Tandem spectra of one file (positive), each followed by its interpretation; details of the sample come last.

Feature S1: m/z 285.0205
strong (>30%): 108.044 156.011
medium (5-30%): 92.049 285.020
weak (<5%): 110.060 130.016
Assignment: [M+H]+, C10H9ClN4O2S, Nc1ccc(S(=O)(=O)Nc2ccc(Cl)nn2)cc1, Sulfachloropyridazine [level 2] Isomers are not excluded. tR 2.8 min.
Peak assignments: m/z 92.049 C6H6N+; m/z 108.044 C6H6NO+; m/z 110.060 C6H8NO+; m/z 130.016 C4H5ClN3+; m/z 156.011 C6H6NO2S+; m/z 285.020 precursor

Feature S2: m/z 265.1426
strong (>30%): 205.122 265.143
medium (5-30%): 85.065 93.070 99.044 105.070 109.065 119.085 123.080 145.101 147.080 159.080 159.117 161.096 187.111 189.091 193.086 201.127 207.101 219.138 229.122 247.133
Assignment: Composition C15H21O4+; not identified further. tR 2.8 min.
Peak assignments: m/z 85.065 C5H9O+; m/z 93.070 C7H9+; m/z 99.044 C5H7O2+; m/z 105.070 C8H9+; m/z 109.065 C7H9O+; m/z 119.085 C9H11+; m/z 145.101 C11H13+; m/z 147.080 C10H11O+; m/z 159.080 C11H11O+; m/z 159.117 C12H15+; m/z 161.096 C11H13O+; m/z 187.111 C13H15O+; m/z 189.091 C12H13O2+; m/z 193.086 C11H13O3+; m/z 201.127 C14H17O+; m/z 205.122 C13H17O2+; m/z 207.101 C12H15O3+; m/z 219.138 C14H19O2+; m/z 229.122 C15H17O2+; m/z 247.133 C15H19O3+; m/z 265.143 precursor

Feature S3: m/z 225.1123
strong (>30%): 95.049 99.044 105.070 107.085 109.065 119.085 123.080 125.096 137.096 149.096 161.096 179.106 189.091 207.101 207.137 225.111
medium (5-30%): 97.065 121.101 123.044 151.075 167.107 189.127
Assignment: Composition C12H17O4+; not identified further. tR 2.8 min.
Peak assignments: m/z 95.049 C6H7O+; m/z 97.065 C6H9O+; m/z 99.044 C5H7O2+; m/z 105.070 C8H9+; m/z 107.085 C8H11+; m/z 109.065 C7H9O+; m/z 119.085 C9H11+; m/z 123.044 C7H7O2+; m/z 137.096 C9H13O+; m/z 149.096 C10H13O+; m/z 151.075 C9H11O2+; m/z 161.096 C11H13O+; m/z 167.107 C10H15O2+; m/z 179.106 C11H15O2+; m/z 189.091 C12H13O2+; m/z 207.101 C12H15O3+; m/z 225.111 precursor

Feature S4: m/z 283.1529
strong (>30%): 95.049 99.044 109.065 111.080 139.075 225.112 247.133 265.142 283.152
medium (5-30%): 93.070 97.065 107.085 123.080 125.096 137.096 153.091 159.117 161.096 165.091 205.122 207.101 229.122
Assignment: Unassigned. tR 2.7 min.

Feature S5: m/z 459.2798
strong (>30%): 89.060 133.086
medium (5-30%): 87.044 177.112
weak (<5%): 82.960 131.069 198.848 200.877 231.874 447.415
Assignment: Best structure, with high confidence: decaethylene glycol, OCCOCCOCCOCCOCCOCCOCCOCCOCCOCCO (C20H42O11, [M+H]+). Class: Organooxygen compounds. tR 2.7 min.
Chance of each structure for C20H42O11 [M+H]+: decaethylene glycol, OCCOCCOCCOCCOCCOCCOCCOCCOCCOCCO (0.91); something else (0.09)
Peak assignments: m/z 87.044 C4H7O2+; m/z 89.060 C4H9O2+; m/z 133.086 C6H13O3+; m/z 177.112 C8H17O4+

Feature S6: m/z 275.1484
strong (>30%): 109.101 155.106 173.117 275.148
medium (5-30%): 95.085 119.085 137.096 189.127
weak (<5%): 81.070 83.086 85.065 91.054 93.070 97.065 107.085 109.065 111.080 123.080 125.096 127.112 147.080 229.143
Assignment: Ion formula probably C13H23O6+. tR 2.8 min.
Peak assignments: m/z 81.070 C6H9+; m/z 91.054 C7H7+; m/z 93.070 C7H9+; m/z 95.085 C7H11+; m/z 109.101 C8H13+; m/z 119.085 C9H11+; m/z 137.096 C9H13O+; m/z 155.106 C9H15O2+; m/z 173.117 C9H17O3+; m/z 275.148 precursor

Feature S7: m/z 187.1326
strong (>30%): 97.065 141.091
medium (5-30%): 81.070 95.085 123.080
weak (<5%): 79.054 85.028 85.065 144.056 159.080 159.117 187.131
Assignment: Ion C10H19O3+, likely [M+H]+ of C10H18O3; structure open. tR 2.7 min.
Chance of each structure for C10H18O3 [M+H]+: ethyl 3-(oxan-3-yl)propanoate, CCOC(=O)CCC1CCCOC1 (0.09); ethyl 2-(2-methyloxan-4-yl)acetate, CCOC(=O)CC1CCOC(C)C1 (0.04); something else (0.87)
Peak assignments: m/z 81.070 C6H9+; m/z 95.085 C7H11+; m/z 97.065 C6H9O+; m/z 141.091 C8H13O2+; m/z 187.131 precursor

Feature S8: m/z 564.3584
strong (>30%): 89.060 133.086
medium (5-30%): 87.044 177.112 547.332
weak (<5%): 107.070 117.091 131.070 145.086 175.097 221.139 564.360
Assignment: [M+NH4]+ of dodecaethylene glycol (C24H50O13); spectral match. OCCOCCOCCOCCOCCOCCOCCOCCOCCOCCOCCOCCO No standard was run, so an isomer is possible. tR 2.9 min.
Peak assignments: m/z 87.044 C4H7O2+; m/z 89.060 C4H9O2+; m/z 117.091 C6H13O2+; m/z 131.070 C6H11O3+; m/z 133.086 C6H13O3+; m/z 175.097 C8H15O4+; m/z 177.112 C8H17O4+; m/z 221.139 C10H21O5+; m/z 547.332 C24H51O13+; m/z 564.360 precursor

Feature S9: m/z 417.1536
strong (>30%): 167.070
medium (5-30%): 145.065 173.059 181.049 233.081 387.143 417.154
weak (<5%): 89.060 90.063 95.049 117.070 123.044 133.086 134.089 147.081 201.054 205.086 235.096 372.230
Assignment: Composition C22H25O8+; not identified further. tR 2.8 min.
Peak assignments: m/z 89.060 C4H9O2+; m/z 145.065 C10H9O+; m/z 167.070 C9H11O3+; m/z 173.059 C11H9O2+; m/z 181.049 C9H9O4+; m/z 205.086 C12H13O3+; m/z 233.081 C13H13O4+; m/z 387.143 C21H23O7+; m/z 417.154 precursor

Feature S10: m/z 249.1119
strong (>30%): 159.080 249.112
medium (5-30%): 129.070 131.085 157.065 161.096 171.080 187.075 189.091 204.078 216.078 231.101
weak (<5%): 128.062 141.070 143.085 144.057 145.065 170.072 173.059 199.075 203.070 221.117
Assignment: Composition C14H17O4+; not identified further. tR 2.9 min.
Peak assignments: m/z 128.062 C10H8+•; m/z 129.070 C10H9+; m/z 131.085 C10H11+; m/z 141.070 C11H9+; m/z 143.085 C11H11+; m/z 144.057 C10H8O+•; m/z 145.065 C10H9O+; m/z 157.065 C11H9O+; m/z 159.080 C11H11O+; m/z 161.096 C11H13O+; m/z 170.072 C12H10O+•; m/z 171.080 C12H11O+; m/z 173.059 C11H9O2+; m/z 187.075 C12H11O2+; m/z 189.091 C12H13O2+; m/z 199.075 C13H11O2+; m/z 203.070 C12H11O3+; m/z 204.078 C12H12O3+•; m/z 216.078 C13H12O3+•; m/z 221.117 C13H17O3+; m/z 231.101 C14H15O3+; m/z 249.112 precursor

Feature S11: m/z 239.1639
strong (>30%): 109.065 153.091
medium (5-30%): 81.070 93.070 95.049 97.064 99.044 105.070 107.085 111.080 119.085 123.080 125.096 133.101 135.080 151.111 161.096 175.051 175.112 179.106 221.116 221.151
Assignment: Composition C14H23O3+; not identified further. tR 2.9 min.
Peak assignments: m/z 81.070 C6H9+; m/z 93.070 C7H9+; m/z 95.049 C6H7O+; m/z 97.064 C6H9O+; m/z 99.044 C5H7O2+; m/z 105.070 C8H9+; m/z 107.085 C8H11+; m/z 109.065 C7H9O+; m/z 111.080 C7H11O+; m/z 119.085 C9H11+; m/z 133.101 C10H13+; m/z 151.111 C10H15O+; m/z 153.091 C9H13O2+; m/z 161.096 C11H13O+; m/z 175.112 C12H15O+; m/z 179.106 C11H15O2+

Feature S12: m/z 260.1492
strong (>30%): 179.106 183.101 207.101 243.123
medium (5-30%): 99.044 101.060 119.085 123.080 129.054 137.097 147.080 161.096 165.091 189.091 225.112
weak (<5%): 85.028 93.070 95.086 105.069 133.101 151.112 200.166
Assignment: Ion C12H22NO5+, likely [M+NH4]+ of C12H18O5; structure open. tR 2.8 min.
Chance of each structure for C12H18O5 [M+NH4]+: O=C(O)CC1CCC2OC3CC2(CCC3O)O1 (0.09); 8-hydroxy-2,7-dimethyldeca-2,4-dienedioic acid, CC(=CC=CCC(C)C(O)CC(=O)O)C(=O)O (0.04); something else (0.87)
Peak assignments: m/z 85.028 C4H5O2+; m/z 99.044 C5H7O2+; m/z 101.060 C5H9O2+; m/z 119.085 C9H11+; m/z 129.054 C6H9O3+; m/z 133.101 C10H13+; m/z 137.097 C9H13O+; m/z 147.080 C10H11O+; m/z 151.112 C10H15O+; m/z 161.096 C11H13O+; m/z 165.091 C10H13O2+; m/z 179.106 C11H15O2+; m/z 183.101 C10H15O3+; m/z 189.091 C12H13O2+; m/z 207.101 C12H15O3+; m/z 225.112 C12H17O4+; m/z 243.123 C12H19O5+

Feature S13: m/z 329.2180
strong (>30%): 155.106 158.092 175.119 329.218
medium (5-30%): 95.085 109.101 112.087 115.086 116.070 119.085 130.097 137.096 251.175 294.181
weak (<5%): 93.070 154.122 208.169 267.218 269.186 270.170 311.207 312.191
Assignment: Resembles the [M+H]+ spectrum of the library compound (CCCC=CC(=O)NC(CCCNC(=N)N)C(=O)O, m/z 271.1765); the precursor differs by +C3H6O. Ion C15H29N4O4+, neutral C15H28N4O4. The formula is firmer than the structure. tR 2.9 min.
Peak assignments: m/z 112.087 C5H10N3+; m/z 115.086 C5H11N2O+; m/z 116.070 C5H10NO2+; m/z 130.097 C5H12N3O+; m/z 137.096 C9H13O+; m/z 155.106 C9H15O2+; m/z 158.092 C6H12N3O2+; m/z 175.119 C6H15N4O2+; m/z 251.175 C14H23N2O2+; m/z 269.186 C14H25N2O3+; m/z 270.170 C14H24NO4+; m/z 311.207 C15H27N4O3+; m/z 312.191 C15H26N3O4+; m/z 329.218 precursor

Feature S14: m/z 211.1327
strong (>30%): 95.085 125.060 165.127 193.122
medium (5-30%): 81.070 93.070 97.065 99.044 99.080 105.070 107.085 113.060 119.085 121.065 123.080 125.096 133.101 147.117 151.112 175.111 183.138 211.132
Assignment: Composition C12H19O3+; not identified further. tR 2.8 min.
Chance of each structure for C12H18O3 [M+H]+: Pestatheranone A, CCCC(=O)CCCC1=C(C)C(=O)OC1 (0.16); something else (0.84)
Peak assignments: m/z 81.070 C6H9+; m/z 93.070 C7H9+; m/z 95.085 C7H11+; m/z 97.065 C6H9O+; m/z 99.044 C5H7O2+; m/z 99.080 C6H11O+; m/z 105.070 C8H9+; m/z 107.085 C8H11+; m/z 113.060 C6H9O2+; m/z 119.085 C9H11+; m/z 121.065 C8H9O+; m/z 125.060 C7H9O2+; m/z 133.101 C10H13+; m/z 147.117 C11H15+; m/z 151.112 C10H15O+; m/z 165.127 C11H17O+; m/z 175.111 C12H15O+; m/z 183.138 C11H19O2+; m/z 193.122 C12H17O2+; m/z 211.132 precursor

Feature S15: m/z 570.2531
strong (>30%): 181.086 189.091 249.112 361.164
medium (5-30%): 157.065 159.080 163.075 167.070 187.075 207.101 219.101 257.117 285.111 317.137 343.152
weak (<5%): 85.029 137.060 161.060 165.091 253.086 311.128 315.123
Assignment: Ion C27H40NO12+, likely [M+NH4]+ of C27H36O12; structure open. tR 2.9 min.
Peak assignments: m/z 85.029 C4H5O2+; m/z 137.060 C8H9O2+; m/z 157.065 C11H9O+; m/z 159.080 C11H11O+; m/z 161.060 C10H9O2+; m/z 163.075 C10H11O2+; m/z 167.070 C9H11O3+; m/z 181.086 C10H13O3+; m/z 187.075 C12H11O2+; m/z 189.091 C12H13O2+; m/z 207.101 C12H15O3+; m/z 219.101 C13H15O3+; m/z 249.112 C14H17O4+; m/z 257.117 C16H17O3+; m/z 285.111 C17H17O4+; m/z 311.128 C19H19O4+; m/z 315.123 C18H19O5+; m/z 317.137 C18H21O5+; m/z 343.152 C20H23O5+; m/z 361.164 C20H25O6+

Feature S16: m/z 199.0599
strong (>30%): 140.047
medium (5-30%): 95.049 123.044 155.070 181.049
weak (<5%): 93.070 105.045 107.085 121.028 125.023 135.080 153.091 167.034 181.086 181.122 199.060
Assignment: Level 2: Syringic acid | C9H10O5 | [M+H]+ | COc1cc(C(=O)O)cc(OC)c1O Regioisomers cannot be ruled out by MS2. tR 2.9 min.
Peak assignments: m/z 95.049 C6H7O+; m/z 121.028 C7H5O2+; m/z 123.044 C7H7O2+; m/z 125.023 C6H5O3+; m/z 140.047 C7H8O3+•; m/z 155.070 C8H11O3+; m/z 167.034 C8H7O4+; m/z 181.049 C9H9O4+; m/z 199.060 precursor

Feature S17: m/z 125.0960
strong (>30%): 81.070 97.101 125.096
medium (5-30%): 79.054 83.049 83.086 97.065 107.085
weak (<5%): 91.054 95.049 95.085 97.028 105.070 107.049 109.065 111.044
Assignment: Composition C8H13O+; not identified further. Class: Organooxygen compounds. May be an in-source fragment. tR 2.7 min.
Peak assignments: m/z 79.054 C6H7+; m/z 81.070 C6H9+; m/z 83.049 C5H7O+; m/z 83.086 C6H11+; m/z 91.054 C7H7+; m/z 95.085 C7H11+; m/z 97.065 C6H9O+; m/z 97.101 C7H13+; m/z 107.085 C8H11+; m/z 109.065 C7H9O+

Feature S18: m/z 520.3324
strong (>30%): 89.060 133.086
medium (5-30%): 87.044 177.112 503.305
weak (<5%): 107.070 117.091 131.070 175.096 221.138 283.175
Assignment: undecaethylene glycol, C22H46O12, [M+NH4]+, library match (level 2). SMILES OCCOCCOCCOCCOCCOCCOCCOCCOCCOCCOCCO. tR 2.8 min.
Peak assignments: m/z 87.044 C4H7O2+; m/z 89.060 C4H9O2+; m/z 131.070 C6H11O3+; m/z 133.086 C6H13O3+; m/z 175.096 C8H15O4+; m/z 177.112 C8H17O4+; m/z 221.138 C10H21O5+; m/z 503.305 C22H47O12+

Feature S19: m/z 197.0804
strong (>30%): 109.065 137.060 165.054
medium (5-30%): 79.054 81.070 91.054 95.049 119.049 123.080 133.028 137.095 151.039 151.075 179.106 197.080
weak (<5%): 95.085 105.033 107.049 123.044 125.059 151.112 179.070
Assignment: Composition C10H13O4+; not identified further. tR 2.7 min.
Peak assignments: m/z 79.054 C6H7+; m/z 81.070 C6H9+; m/z 91.054 C7H7+; m/z 95.049 C6H7O+; m/z 109.065 C7H9O+; m/z 119.049 C8H7O+; m/z 133.028 C8H5O2+; m/z 137.060 C8H9O2+; m/z 151.039 C8H7O3+; m/z 151.075 C9H11O2+; m/z 165.054 C9H9O3+; m/z 179.070 C10H11O3+; m/z 197.080 precursor

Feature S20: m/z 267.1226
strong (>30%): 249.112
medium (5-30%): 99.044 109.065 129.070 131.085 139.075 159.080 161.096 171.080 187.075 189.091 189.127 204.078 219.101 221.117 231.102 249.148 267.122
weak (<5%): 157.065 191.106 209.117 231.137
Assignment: Ion C14H19O5+, likely [M+H]+ of C14H18O5; structure open. tR 2.7 min.
Peak assignments: m/z 99.044 C5H7O2+; m/z 109.065 C7H9O+; m/z 129.070 C10H9+; m/z 131.085 C10H11+; m/z 139.075 C8H11O2+; m/z 157.065 C11H9O+; m/z 159.080 C11H11O+; m/z 161.096 C11H13O+; m/z 171.080 C12H11O+; m/z 187.075 C12H11O2+; m/z 189.091 C12H13O2+; m/z 189.127 C13H17O+; m/z 191.106 C12H15O2+; m/z 209.117 C12H17O3+; m/z 219.101 C13H15O3+; m/z 221.117 C13H17O3+; m/z 231.102 C14H15O3+; m/z 249.112 C14H17O4+; m/z 267.122 precursor

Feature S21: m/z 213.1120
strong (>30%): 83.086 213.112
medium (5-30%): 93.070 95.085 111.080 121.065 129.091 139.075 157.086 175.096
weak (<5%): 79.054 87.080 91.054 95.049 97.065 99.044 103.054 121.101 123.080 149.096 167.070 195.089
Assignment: Composition C11H17O4+; not identified further. tR 2.6 min.
Peak assignments: m/z 79.054 C6H7+; m/z 83.086 C6H11+; m/z 93.070 C7H9+; m/z 95.085 C7H11+; m/z 97.065 C6H9O+; m/z 111.080 C7H11O+; m/z 121.065 C8H9O+; m/z 129.091 C7H13O2+; m/z 139.075 C8H11O2+; m/z 157.086 C8H13O3+; m/z 175.096 C8H15O4+; m/z 213.112 precursor

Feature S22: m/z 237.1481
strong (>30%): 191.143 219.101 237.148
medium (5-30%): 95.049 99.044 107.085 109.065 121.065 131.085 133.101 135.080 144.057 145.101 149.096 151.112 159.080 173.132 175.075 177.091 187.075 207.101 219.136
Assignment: Composition C14H21O3+; not identified further. tR 2.7 min.
Peak assignments: m/z 95.049 C6H7O+; m/z 99.044 C5H7O2+; m/z 107.085 C8H11+; m/z 109.065 C7H9O+; m/z 121.065 C8H9O+; m/z 131.085 C10H11+; m/z 133.101 C10H13+; m/z 145.101 C11H13+; m/z 149.096 C10H13O+; m/z 151.112 C10H15O+; m/z 159.080 C11H11O+; m/z 173.132 C13H17+; m/z 175.075 C11H11O2+; m/z 177.091 C11H13O2+; m/z 191.143 C13H19O+; m/z 207.101 C12H15O3+; m/z 237.148 precursor

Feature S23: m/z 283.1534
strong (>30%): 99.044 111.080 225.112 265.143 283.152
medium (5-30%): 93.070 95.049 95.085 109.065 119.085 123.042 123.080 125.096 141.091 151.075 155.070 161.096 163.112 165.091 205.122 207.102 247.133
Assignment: Unassigned. tR 2.8 min.

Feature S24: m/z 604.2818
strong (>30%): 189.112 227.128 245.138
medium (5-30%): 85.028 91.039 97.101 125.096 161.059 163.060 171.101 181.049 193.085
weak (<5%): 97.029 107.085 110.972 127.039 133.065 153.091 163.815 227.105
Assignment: Ion C24H46NO16+, likely [M+NH4]+ of C24H42O16; structure open. tR 2.6 min.
Peak assignments: m/z 85.028 C4H5O2+; m/z 91.039 C3H7O3+; m/z 97.101 C7H13+; m/z 107.085 C8H11+; m/z 161.059 C10H9O2+; m/z 163.060 C6H11O5+; m/z 171.101 C9H15O3+; m/z 181.049 C9H9O4+; m/z 189.112 C9H17O4+; m/z 193.085 C11H13O3+; m/z 227.128 C12H19O4+; m/z 245.138 C12H21O5+

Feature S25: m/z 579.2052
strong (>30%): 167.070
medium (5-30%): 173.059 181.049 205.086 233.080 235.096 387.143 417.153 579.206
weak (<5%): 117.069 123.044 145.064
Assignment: Composition C28H35O13+; not identified further. tR 2.7 min.
Chance of each structure for C28H36O14 [M+H-H2O]+: COc1cc(C2OCC3(OC4OC(CO)C(O)C(O)C4O)C(c4cc(OC)c(O)c(OC)c4)OCC23)cc(OC)c1O (0.15); something else (0.85)
Peak assignments: m/z 145.064 C10H9O+; m/z 167.070 C9H11O3+; m/z 173.059 C11H9O2+; m/z 181.049 C9H9O4+; m/z 205.086 C12H13O3+; m/z 233.080 C13H13O4+; m/z 235.096 C13H15O4+; m/z 387.143 C21H23O7+; m/z 417.153 C22H25O8+; m/z 579.206 precursor

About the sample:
Study organism: Homo sapiens
Acquired on: Q Exactive
Setting: house
Extract: ethanol
Material: surface swab
Study: Homechem LCMS data
